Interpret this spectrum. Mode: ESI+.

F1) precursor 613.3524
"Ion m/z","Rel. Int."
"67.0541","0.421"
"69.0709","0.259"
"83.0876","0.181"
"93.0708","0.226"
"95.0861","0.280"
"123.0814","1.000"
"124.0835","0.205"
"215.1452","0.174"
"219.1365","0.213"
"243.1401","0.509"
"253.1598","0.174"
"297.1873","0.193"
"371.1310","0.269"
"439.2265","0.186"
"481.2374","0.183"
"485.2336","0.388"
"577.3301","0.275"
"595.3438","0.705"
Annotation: Level 4: C37H45FN4O3 | [M+H]+. Retention time: 11.8 min.
Peak formulas, by exact mass: 67.0541 C5H7+; 95.0861 C7H11+; 215.1452 C12H20FO2+; 219.1365 C12H17N3O+•; 243.1401 C13H20FO3+; 297.1873 C17H26FO3+; 371.1310 C22H16FN4O+; 439.2265 C30H31O3+; 481.2374 C30H31N3O3+•; 485.2336 C29H30FN4O2+; 577.3301 C37H43N3O3+•; 595.3438 C37H44FN4O2+ (loss of H2O)

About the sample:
Organism: Sandwithia guyanensis
Instrument: 6520 Quadrupole Time-of-Flight LC/MS
Study design: Untargeted LC-MS/MS profiling of a Sandwithia guyanensis bark extract and its chromatographic fractions. The runs are fractions of one extract, so no group comparison is designed.
Preparation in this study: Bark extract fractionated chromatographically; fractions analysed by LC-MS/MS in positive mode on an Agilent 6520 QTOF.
Material: bark
Fraction: F6
Title: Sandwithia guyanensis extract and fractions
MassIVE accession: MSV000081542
